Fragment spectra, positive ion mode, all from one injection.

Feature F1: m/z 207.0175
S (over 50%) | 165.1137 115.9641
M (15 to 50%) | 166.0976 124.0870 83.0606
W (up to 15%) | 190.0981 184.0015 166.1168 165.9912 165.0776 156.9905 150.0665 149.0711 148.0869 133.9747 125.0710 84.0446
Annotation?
No annotation. It comes off at 426 s.

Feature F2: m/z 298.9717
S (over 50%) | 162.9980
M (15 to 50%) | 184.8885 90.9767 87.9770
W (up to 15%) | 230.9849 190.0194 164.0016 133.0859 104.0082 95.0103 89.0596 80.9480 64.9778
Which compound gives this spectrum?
Unassigned. It comes off at 456 s.

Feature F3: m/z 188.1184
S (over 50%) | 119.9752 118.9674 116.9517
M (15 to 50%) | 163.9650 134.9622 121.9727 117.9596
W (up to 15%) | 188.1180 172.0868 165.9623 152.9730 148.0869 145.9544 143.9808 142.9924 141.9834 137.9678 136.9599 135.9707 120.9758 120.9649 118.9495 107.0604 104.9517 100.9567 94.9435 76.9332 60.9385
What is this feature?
Unassigned. It comes off at 464 s.

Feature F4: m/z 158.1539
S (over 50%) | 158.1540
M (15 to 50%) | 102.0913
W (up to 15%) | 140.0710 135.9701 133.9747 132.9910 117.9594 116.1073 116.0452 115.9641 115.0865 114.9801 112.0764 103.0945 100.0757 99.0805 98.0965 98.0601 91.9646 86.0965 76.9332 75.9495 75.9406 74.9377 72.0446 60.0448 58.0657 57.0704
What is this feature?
C9H20NO+; most likely C9H19NO as [M+H]+. No structure assigned. Confidence 0.93. It comes off at 417 s.

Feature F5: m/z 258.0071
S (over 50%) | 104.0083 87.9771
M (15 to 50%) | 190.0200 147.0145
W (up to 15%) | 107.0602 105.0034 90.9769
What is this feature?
No confident match or formula. It comes off at 444 s.

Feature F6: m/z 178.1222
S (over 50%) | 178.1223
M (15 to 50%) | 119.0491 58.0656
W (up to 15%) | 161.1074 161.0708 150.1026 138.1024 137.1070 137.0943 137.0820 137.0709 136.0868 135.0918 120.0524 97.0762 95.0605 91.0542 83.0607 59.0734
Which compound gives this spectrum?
The ion is C11H16NO+. Confidence 1.00. It comes off at 458 s.
Ranked candidates for C11H16NO [M]+: (2-formylphenyl)methyl-trimethylazanium, C[N+](C)(C)Cc1ccccc1C=O 8% | (3-formylphenyl)methyl-trimethylazanium, C[N+](C)(C)Cc1cccc(C=O)c1 5% | other 87%

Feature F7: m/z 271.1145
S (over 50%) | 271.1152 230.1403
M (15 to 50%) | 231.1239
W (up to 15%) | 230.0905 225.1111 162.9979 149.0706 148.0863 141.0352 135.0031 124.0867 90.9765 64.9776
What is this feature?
Not annotated. It comes off at 451 s.

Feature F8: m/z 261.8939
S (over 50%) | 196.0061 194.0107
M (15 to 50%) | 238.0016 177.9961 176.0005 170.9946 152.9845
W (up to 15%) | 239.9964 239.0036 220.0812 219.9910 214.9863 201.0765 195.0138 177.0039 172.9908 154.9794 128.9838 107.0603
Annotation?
Unassigned. It comes off at 392 s.

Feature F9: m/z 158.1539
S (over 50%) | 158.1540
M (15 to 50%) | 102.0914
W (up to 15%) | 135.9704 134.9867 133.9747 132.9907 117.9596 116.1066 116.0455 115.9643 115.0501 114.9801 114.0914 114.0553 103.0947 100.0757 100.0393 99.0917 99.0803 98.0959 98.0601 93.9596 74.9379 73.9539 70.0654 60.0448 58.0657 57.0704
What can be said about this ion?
C9H20NO+; most likely C9H19NO as [M+H]+. No structure assigned. Confidence 0.93. It comes off at 400 s.

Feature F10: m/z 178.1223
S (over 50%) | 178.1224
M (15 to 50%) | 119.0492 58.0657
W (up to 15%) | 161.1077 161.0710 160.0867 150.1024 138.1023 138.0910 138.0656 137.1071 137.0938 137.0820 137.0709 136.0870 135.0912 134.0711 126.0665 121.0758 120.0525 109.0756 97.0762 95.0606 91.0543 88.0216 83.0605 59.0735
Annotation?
The ion is C11H16NO+. Confidence 1.00. It comes off at 448 s.
Ranked candidates for C11H16NO [M]+: (2-formylphenyl)methyl-trimethylazanium, C[N+](C)(C)Cc1ccccc1C=O 8% | (3-formylphenyl)methyl-trimethylazanium, C[N+](C)(C)Cc1cccc(C=O)c1 5% | other 87%

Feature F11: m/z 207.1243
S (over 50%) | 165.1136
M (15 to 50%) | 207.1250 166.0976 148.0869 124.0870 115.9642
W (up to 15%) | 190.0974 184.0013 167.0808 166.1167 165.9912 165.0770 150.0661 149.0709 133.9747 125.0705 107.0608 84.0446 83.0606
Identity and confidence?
The ion is C10H15N4O+. Confidence 0.95. It comes off at 436 s.

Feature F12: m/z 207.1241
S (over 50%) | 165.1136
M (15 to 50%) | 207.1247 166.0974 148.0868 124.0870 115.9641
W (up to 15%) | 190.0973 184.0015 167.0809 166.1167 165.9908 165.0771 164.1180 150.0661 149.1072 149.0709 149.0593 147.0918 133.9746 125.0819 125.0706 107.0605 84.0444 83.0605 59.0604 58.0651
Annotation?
The ion is C10H15N4O+. Confidence 0.95. It comes off at 446 s.

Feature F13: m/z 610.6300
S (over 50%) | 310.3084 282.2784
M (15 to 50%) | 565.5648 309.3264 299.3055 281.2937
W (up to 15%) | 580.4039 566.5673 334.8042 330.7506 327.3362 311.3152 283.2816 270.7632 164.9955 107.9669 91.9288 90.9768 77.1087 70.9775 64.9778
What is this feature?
Unknown. It comes off at 447 s.

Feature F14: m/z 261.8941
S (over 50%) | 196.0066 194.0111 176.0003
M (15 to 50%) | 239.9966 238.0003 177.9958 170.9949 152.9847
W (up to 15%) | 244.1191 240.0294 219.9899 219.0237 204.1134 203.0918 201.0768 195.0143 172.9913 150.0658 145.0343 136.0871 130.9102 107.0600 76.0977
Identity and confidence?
Unknown. It comes off at 423 s.

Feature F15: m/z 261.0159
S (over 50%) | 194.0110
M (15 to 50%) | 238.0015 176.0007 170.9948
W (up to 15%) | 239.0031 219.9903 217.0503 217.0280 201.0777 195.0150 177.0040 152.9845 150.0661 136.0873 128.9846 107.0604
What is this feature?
No annotation. It comes off at 391 s.

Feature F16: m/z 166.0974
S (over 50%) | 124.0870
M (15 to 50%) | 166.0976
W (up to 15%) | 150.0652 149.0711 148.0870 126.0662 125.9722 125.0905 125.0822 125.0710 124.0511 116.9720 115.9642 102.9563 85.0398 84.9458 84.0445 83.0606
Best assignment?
The ion is C8H12N3O+. Confidence 0.99. It comes off at 420 s.

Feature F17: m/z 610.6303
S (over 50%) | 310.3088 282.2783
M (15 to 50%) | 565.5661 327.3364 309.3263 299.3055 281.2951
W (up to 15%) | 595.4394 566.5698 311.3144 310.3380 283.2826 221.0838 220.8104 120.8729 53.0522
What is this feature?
Unknown. It comes off at 436 s.

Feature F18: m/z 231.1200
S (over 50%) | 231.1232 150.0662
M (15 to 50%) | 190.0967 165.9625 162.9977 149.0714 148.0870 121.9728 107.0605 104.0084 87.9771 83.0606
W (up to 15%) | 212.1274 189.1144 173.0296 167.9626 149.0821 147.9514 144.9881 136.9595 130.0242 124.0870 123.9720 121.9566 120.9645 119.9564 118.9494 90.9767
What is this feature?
Unknown. It comes off at 445 s.

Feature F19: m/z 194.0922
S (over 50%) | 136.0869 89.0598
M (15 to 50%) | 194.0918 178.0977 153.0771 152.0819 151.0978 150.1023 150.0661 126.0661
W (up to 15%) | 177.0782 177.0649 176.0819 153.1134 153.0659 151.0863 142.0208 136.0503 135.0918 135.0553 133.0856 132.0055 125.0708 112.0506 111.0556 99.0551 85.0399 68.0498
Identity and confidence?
The ion is C9H12N3O2+. Confidence 0.98. It comes off at 393 s.

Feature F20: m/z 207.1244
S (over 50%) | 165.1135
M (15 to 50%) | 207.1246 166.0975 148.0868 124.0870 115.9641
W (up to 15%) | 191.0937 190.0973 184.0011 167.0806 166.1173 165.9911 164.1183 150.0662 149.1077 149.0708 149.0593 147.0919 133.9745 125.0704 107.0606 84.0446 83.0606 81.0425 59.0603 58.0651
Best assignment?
The ion is C10H15N4O+. Confidence 1.00. It comes off at 456 s.

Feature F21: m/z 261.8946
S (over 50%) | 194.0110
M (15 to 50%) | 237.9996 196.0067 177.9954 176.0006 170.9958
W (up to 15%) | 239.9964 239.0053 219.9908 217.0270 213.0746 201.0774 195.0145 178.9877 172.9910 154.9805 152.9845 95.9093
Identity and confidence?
No annotation. It comes off at 406 s.

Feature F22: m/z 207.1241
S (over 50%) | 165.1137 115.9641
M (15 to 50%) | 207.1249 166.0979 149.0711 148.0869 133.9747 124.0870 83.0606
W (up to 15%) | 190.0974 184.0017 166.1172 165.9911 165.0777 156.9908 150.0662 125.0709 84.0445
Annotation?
The ion is C10H15N4O+. Confidence 0.95. It comes off at 426 s.

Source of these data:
Organism: Mus musculus
MS platform: Q Exactive
Preparation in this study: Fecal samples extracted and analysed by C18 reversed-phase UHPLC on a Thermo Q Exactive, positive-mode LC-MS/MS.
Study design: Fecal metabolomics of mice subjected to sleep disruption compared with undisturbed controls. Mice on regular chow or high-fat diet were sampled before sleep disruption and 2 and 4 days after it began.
Sample: time: before sleep disruption; strain: C57BL/6N; material: feces; method: C18 RP UHPLC, Q Exactive, positive mode; medium: regular chow diet; treatment: sleep disruption; latitude and longitude as deposited: 42.06 N, 87.67 W
Title: ONR MouseStudy
Accession: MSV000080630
